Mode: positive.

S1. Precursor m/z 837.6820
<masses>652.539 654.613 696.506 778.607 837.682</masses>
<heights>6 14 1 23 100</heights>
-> Likely formula C47H95N2O6P ([M+Na]+, ion C47H95N2NaO6P+). Retention 514 s.
Peak formulas, by exact mass: 837.682 precursor; 778.607 C44H86NNaO6P+ (loss of C3H9N)

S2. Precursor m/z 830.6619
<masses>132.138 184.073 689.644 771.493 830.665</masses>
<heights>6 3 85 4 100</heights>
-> Lipid: PE 42:1 (C47H92NO8P, [M+H]+). Retention 540 s.
Peak formulas, by exact mass: 830.665 precursor; 689.644 C45H85O4+; 132.138 C7H18NO+

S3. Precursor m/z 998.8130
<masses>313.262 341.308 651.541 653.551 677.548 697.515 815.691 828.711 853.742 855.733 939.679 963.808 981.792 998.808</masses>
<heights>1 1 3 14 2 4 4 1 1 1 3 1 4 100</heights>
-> Level 4: C65H108NO6+. Retention 618 s.
Peak formulas, by exact mass: 998.808 precursor; 981.792 C65H105O6+ (loss of NH3); 853.742 C59H97O3+; 828.711 C52H94NO6+; 815.691 C55H91O4+; 697.515 C47H69O4+; 677.548 C45H73O4+; 653.551 C43H73O4+

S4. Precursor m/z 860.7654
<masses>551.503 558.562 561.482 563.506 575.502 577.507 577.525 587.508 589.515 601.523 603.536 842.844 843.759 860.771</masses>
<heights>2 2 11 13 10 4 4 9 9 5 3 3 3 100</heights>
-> Ion formula C54H102NO6+; adduct and structure open. Class: Glycerolipids. Retention 619 s.
Peak formulas, by exact mass: 860.771 precursor; 603.536 C39H71O4+; 601.523 C39H69O4+; 577.507 C36H67NO4+•; 575.502 C37H67O4+; 563.506 C36H67O4+; 558.562 C38H72NO+; 551.503 C35H67O4+

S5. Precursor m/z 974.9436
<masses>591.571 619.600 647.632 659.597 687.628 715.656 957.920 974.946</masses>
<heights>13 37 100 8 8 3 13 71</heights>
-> Tentative composition C63H124NO5+. Retention 719 s.
Peak formulas, by exact mass: 974.946 precursor; 957.920 C63H121O5+ (loss of NH3); 647.632 C43H83O3+; 619.600 C41H79O3+; 591.571 C39H75O3+

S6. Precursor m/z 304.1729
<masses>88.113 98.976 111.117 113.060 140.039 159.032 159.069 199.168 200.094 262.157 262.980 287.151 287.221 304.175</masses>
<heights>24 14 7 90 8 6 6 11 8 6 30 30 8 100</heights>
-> Ion formula C14H26NO6+; adduct and structure open. Retention 1123 s.
Peak formulas, by exact mass: 304.175 precursor; 287.151 C14H23O6+ (loss of NH3); 199.168 C12H23O2+; 113.060 C6H9O2+; 111.117 C8H15+

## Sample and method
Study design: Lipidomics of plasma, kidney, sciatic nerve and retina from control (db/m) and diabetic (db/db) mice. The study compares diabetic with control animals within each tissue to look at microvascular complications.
Run type: pooled QC
Project: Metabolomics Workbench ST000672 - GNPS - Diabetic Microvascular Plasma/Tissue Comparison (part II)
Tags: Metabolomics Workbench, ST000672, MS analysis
